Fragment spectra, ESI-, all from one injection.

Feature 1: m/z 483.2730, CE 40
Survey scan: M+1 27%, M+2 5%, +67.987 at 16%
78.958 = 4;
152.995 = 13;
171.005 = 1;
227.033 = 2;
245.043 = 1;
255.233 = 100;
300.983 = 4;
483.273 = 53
Level 3: LPG 16:0 | C22H45O9P | [M-H]-. Branching and the place of the chain on the backbone are not determined. Elutes at 9.5 min.
Annotated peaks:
78.958: O3P-
152.995: C3H6O5P-
483.273: C22H44O9P- precursor

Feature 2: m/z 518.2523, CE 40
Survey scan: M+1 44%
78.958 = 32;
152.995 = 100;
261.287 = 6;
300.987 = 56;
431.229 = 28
[M-H]- of LPS 18:3, C24H42NO9P. Elutes at 8.2 min.
Annotated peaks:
78.958: O3P-
152.995: C3H6O5P-
431.229: C24H33NO6-•

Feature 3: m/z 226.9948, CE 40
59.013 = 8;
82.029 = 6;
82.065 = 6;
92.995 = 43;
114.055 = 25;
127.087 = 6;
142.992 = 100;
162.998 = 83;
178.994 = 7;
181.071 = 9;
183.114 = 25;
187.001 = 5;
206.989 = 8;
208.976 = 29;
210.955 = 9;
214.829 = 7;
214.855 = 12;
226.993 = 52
Composition C5H2F7O2-; not identified further. Elutes at 5.2 min.
Annotated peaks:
92.995: C3F3-
142.992: C4F5-
162.998: C4HF6-
226.993: C5H2F7O2- precursor

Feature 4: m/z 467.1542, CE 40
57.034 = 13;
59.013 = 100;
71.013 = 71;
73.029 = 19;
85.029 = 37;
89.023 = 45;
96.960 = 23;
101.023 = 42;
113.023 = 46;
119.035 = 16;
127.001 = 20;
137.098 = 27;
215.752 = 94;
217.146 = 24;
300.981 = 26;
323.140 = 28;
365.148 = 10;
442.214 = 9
Composition C20H28NaO11-; not identified further. This ion alone may not settle the call. Elutes at 5.5 min.
Annotated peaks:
57.034: C3H5O-
59.013: C2H3O2-
71.013: C3H3O2-
73.029: C3H5O2-
85.029: C4H5O2-
89.023: C3H5O3-
101.023: C4H5O3-
113.023: C5H5O3-
119.035: C4H7O4-
127.001: C3H4NaO4-

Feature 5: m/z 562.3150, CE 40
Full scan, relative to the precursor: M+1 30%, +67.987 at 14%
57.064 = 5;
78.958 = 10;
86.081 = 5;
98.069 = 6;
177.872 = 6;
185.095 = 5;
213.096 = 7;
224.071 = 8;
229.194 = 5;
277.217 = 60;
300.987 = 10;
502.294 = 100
Fragments are those of a lysophosphatidylcholine. Mass fits LPC 18:3, C26H48NO7P, as [M+HCOO]-. Elutes at 8.6 min.
Annotated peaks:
78.958: O3P-
185.095: C13H13O-
224.071: C14H10NO2-
229.194: C17H25-

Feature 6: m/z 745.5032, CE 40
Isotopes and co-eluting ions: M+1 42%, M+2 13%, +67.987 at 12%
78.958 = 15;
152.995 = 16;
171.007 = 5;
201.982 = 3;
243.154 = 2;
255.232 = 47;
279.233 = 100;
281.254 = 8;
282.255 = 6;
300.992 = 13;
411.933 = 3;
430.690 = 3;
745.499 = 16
Level 3: PG 16:0_18:2 | C40H75O10P | [M-H]-. Double-bond positions are not determined. Elutes at 8.9 min.
Annotated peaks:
78.958: O3P-
152.995: C3H6O5P-
745.499: C40H74O10P- precursor

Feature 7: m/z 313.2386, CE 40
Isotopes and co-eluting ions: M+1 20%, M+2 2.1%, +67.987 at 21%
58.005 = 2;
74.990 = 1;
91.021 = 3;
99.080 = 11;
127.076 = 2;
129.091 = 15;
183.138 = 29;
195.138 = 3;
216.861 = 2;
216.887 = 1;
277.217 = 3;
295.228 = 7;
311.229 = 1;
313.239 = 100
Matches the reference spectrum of FA 18:1;O2: C18H34O4, ion [M-H]-. Elutes at 7.2 min.
Annotated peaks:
99.080: C6H11O-
127.076: C7H11O2-
129.091: C7H13O2-
183.138: C11H19O2-
195.138: C12H19O2-
313.239: C18H33O4- precursor

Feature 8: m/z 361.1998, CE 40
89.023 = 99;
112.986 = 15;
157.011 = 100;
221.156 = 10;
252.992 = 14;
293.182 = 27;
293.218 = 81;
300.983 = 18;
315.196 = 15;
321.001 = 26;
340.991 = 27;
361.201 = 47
Composition C19H30NaO5-; not identified further. This ion alone may not settle the call. Elutes at 8.0 min.
Annotated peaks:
89.023: C3H5O3-
112.986: C2H2NaO4-
157.011: C4H6NaO5-
361.201: C19H30NaO5- precursor

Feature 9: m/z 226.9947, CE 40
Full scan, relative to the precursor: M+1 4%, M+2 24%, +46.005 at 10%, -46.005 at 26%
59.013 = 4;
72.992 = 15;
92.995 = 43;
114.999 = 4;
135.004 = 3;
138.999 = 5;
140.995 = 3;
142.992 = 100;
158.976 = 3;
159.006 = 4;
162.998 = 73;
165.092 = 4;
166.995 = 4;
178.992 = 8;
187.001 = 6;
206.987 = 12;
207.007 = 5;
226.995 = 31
Composition C5H2F7O2-; not identified further. Elutes at 5.4 min.
Annotated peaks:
92.995: C3F3-
142.992: C4F5-
162.998: C4HF6-
178.992: C4HF6O-
206.987: C5HF6O2-
226.995: C5H2F7O2- precursor

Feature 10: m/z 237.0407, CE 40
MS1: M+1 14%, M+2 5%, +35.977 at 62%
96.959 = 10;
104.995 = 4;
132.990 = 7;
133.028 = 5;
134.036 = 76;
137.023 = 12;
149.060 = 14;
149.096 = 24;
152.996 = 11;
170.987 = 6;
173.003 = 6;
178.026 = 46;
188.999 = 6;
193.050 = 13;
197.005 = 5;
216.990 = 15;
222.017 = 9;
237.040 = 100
C11H9O6-; most likely C11H10O6 as [M-H]-. No structure assigned. Elutes at 5.5 min.
Annotated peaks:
133.028: C8H5O2-
134.036: C8H6O2-•
137.023: C7H5O3-
149.060: C9H9O2-
178.026: C9H6O4-•
193.050: C10H9O4-
237.040: C11H9O6- precursor

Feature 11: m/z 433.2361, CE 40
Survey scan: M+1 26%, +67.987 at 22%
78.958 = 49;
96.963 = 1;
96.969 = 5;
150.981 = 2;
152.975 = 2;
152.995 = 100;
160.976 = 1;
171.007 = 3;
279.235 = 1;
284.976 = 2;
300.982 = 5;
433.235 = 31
C21H38O7P-; most likely C21H39O7P as [M-H]-. No structure assigned. Class: Glycerophospholipids. Elutes at 9.5 min.
Annotated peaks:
78.958: O3P-
96.969: H2O4P-
152.995: C3H6O5P-
433.235: C21H38O7P- precursor

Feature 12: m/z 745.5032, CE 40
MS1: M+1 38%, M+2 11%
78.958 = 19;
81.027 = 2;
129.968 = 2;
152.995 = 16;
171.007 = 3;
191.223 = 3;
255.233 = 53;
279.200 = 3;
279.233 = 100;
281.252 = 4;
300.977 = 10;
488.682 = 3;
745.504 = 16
Level 3: PG 16:0_18:2 | C40H75O10P | [M-H]-. Elutes at 8.2 min.
Annotated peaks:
78.958: O3P-
152.995: C3H6O5P-
745.504: C40H74O10P- precursor

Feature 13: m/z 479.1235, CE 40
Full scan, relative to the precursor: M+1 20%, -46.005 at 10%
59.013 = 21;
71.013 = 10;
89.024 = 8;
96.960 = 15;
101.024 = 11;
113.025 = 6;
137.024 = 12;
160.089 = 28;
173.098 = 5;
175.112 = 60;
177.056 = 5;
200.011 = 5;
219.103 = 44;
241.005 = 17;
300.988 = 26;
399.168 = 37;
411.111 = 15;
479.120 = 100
Composition C19H27O12S-; not identified further. Elutes at 5.4 min.
Annotated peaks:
59.013: C2H3O2-
71.013: C3H3O2-
89.024: C3H5O3-
96.960: HO4S-
101.024: C4H5O3-
137.024: C7H5O3-
160.089: C11H12O-•
175.112: C12H15O-
479.120: C19H27O12S- precursor

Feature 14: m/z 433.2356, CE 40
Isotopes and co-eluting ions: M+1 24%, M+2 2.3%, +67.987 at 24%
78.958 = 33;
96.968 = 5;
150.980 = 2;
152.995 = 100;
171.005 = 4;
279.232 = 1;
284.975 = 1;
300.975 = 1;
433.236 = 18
C21H38O7P-; most likely C21H39O7P as [M-H]-. No structure assigned. Class: Glycerophospholipids. Elutes at 9.1 min.
Annotated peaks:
78.958: O3P-
96.968: H2O4P-
152.995: C3H6O5P-
171.005: C3H8O6P-
433.236: C21H38O7P- precursor

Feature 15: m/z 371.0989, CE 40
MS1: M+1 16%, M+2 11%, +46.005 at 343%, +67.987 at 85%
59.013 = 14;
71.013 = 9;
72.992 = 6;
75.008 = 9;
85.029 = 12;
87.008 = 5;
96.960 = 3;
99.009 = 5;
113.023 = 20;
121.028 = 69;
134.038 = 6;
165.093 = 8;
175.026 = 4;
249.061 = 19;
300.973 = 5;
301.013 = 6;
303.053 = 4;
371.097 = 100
Formula C16H20O10, ion [M-H]-. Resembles 6-(3-benzoyloxy-2-hydroxypropoxy)-3,4,5-trihydroxyoxane-2-carboxylic acid (O=C(OCC(O)COC1OC(C(=O)O)C(O)C(O)C1O)c1ccccc1) but not peak for peak; possibly an isomer. Elutes at 5.4 min.
Annotated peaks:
59.013: C2H3O2-
71.013: C3H3O2-
72.992: C2HO3-
75.008: C2H3O3-
85.029: C4H5O2-
87.008: C3H3O3-
99.009: C4H3O3-
113.023: C5H5O3-
121.028: C7H5O2-
371.097: C16H19O10- precursor

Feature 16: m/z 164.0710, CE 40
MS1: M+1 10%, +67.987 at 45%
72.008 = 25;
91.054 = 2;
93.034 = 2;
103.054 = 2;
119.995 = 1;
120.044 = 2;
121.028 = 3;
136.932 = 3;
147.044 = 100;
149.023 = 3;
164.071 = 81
C9H11NO2, seen as [M-H]-; assigned to Phenylalanine, NC(Cc1ccccc1)C(=O)O. Class: Carboxylic acids and derivatives. Elutes at 5.1 min.
Annotated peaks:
72.008: C2H2NO2-
147.044: C9H7O2-
164.071: C9H10NO2- precursor
Structure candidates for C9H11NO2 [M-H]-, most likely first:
Phenylalanine, NC(Cc1ccccc1)C(=O)O (97%)
none of these (3%)

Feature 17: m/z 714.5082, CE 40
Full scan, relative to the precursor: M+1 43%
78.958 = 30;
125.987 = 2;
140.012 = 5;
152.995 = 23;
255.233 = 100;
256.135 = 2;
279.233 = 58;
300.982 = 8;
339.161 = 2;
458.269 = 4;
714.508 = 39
Level 3: PE 16:0_18:2 | C39H74NO8P | [M-H]-. Chain lengths come from the fragments; sn-positions and double-bond positions are open. Elutes at 9.8 min.
Annotated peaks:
78.958: O3P-
152.995: C3H6O5P-
714.508: C39H73NO8P- precursor

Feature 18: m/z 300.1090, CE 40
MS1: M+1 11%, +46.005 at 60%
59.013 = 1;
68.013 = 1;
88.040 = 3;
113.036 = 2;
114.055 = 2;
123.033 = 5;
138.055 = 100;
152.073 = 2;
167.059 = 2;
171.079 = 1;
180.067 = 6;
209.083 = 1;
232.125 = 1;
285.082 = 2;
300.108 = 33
C13H18NO7-; most likely C13H19NO7 as [M-H]-. No structure assigned. Elutes at 5.3 min.
Annotated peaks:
138.055: C7H8NO2-
300.108: C13H18NO7- precursor
Structure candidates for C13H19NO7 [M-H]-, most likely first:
CCC1=C(C)C(=O)N(C2OC(CO)C(O)C(O)C2O)C1=O (33%)
none of these (67%)

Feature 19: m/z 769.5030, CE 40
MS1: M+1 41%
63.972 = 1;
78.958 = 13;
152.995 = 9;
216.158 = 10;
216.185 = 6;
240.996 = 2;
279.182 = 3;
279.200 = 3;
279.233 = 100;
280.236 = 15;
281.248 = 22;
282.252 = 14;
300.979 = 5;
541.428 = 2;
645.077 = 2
Lipid: PG 18:2_18:2 (C42H75O10P, [M-H]-). Double-bond positions are not determined. Elutes at 8.8 min.
Annotated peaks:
78.958: O3P-
152.995: C3H6O5P-

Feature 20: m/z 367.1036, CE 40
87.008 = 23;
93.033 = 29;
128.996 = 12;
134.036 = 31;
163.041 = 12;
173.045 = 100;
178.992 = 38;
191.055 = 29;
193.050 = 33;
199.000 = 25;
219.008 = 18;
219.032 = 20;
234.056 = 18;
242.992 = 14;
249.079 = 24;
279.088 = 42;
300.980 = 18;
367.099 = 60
Composition C17H19O9-; not identified further. Elutes at 5.4 min.
Annotated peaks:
87.008: C3H3O3-
93.033: C6H5O-
134.036: C8H6O2-•
173.045: C7H9O5-
191.055: C7H11O6-
193.050: C10H9O4-
367.099: C17H19O9- precursor

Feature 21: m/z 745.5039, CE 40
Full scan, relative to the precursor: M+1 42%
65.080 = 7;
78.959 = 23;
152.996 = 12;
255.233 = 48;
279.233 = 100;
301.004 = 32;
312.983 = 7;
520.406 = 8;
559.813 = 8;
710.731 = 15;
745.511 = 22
[M-H]- of PG 16:0_18:2, C40H75O10P (rule-based lipid annotation). Chain lengths come from the fragments; sn-positions and double-bond positions are open. Elutes at 9.8 min.
Annotated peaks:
78.959: O3P-

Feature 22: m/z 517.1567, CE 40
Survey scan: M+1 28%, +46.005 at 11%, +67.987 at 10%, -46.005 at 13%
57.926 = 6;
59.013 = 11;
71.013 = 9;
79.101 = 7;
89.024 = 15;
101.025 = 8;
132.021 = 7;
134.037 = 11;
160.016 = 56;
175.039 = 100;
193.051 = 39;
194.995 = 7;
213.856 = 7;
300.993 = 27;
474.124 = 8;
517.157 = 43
C22H30O14, seen as [M-H]-. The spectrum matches Sibiricose A5, COc1cc(C=CC(=O)OC2C(O)C(CO)OC2(CO)OC2OC(CO)C(O)C(O)C2O)ccc1O (MSI level 2). Isomers are not excluded. Elutes at 5.0 min.
Annotated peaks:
59.013: C2H3O2-
71.013: C3H3O2-
89.024: C3H5O3-
175.039: C10H7O3-
517.157: C22H29O14- precursor

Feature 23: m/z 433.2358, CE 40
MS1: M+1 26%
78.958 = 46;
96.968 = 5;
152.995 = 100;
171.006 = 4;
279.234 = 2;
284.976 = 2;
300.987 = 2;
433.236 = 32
C21H38O7P-; most likely C21H39O7P as [M-H]-. No structure assigned. Class: Glycerophospholipids. Elutes at 9.0 min.
Annotated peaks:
78.958: O3P-
96.968: H2O4P-
152.995: C3H6O5P-
433.236: C21H38O7P- precursor

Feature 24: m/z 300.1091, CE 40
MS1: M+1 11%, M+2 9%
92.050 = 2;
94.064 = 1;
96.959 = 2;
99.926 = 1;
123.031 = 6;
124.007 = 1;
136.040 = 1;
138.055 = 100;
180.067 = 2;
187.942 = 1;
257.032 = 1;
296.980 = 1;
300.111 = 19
C13H18NO7-; most likely C13H19NO7 as [M-H]-. No structure assigned. Elutes at 5.2 min.
Annotated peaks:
138.055: C7H8NO2-
Structure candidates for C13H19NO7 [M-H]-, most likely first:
CCC1=C(C)C(=O)N(C2OC(CO)C(O)C(O)C2O)C1=O (33%)
none of these (67%)

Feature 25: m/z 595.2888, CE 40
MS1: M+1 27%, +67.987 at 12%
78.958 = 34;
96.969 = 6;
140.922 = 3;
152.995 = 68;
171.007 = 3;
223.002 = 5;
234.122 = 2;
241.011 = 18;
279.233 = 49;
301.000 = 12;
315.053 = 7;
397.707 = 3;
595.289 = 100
Lipid: LPI 18:2 (C27H49O12P, [M-H]-). Double-bond position and branching are not determined. Elutes at 9.0 min.
Annotated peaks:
78.958: O3P-
96.969: H2O4P-
152.995: C3H6O5P-
595.289: C27H48O12P- precursor

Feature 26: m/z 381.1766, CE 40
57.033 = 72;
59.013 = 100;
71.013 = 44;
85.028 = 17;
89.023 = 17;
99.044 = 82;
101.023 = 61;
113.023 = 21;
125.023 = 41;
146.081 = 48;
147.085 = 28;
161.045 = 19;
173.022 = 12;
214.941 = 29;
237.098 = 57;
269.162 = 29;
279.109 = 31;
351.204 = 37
Composition C16H29O10-; not identified further. Elutes at 5.1 min.
Annotated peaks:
57.033: C3H5O-
59.013: C2H3O2-
71.013: C3H3O2-
85.028: C4H5O2-
89.023: C3H5O3-
99.044: C5H7O2-
101.023: C4H5O3-
113.023: C5H5O3-
125.023: C6H5O3-
161.045: C6H9O5-

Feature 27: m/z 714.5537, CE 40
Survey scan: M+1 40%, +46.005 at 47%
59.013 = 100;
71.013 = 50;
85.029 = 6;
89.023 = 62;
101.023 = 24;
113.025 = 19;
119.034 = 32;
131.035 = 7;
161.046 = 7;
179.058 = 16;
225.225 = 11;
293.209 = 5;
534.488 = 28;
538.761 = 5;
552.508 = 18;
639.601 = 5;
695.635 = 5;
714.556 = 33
C40H76NO9-; most likely C40H77NO9 as [M-H]-. No structure assigned. Elutes at 7.7 min.
Annotated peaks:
59.013: C2H3O2-
71.013: C3H3O2-
85.029: C4H5O2-
89.023: C3H5O3-
101.023: C4H5O3-
113.025: C5H5O3-
119.034: C4H7O4-
131.035: C5H7O4-
179.058: C9H9NO3-•
293.209: C18H29O3-
714.556: C40H76NO9- precursor

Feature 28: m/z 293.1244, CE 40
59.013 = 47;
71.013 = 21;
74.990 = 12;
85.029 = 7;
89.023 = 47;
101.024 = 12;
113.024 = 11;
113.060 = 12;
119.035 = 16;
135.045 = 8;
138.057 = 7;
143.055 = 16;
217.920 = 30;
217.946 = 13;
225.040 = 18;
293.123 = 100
Composition C12H21O8-; not identified further. Elutes at 5.1 min.
Annotated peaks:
59.013: C2H3O2-
71.013: C3H3O2-
85.029: C4H5O2-
89.023: C3H5O3-
101.024: C4H5O3-
113.024: C5H5O3-
113.060: C6H9O2-
119.035: C4H7O4-
135.045: C8H7O2-
293.123: C12H21O8- precursor

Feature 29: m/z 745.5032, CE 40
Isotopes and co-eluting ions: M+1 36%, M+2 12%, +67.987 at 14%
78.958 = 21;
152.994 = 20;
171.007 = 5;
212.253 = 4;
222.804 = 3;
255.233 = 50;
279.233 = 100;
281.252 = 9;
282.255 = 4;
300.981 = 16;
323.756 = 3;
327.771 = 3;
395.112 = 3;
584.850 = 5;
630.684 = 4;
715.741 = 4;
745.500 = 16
PG 16:0_18:2, C40H75O10P, [M-H]-; phosphatidylglycerol (or its isomer BMP) by its class-specific fragments. Elutes at 9.1 min.
Annotated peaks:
78.958: O3P-
152.994: C3H6O5P-
745.500: C40H74O10P- precursor

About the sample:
Organism: Triticum aestivum
Instrument: Thermo Q Exactive HF-X Orbitrap
Extract: 80% methanol
Method: negative polarity, C18
Strain: Zhengmai 7698
Material: grain
Sample: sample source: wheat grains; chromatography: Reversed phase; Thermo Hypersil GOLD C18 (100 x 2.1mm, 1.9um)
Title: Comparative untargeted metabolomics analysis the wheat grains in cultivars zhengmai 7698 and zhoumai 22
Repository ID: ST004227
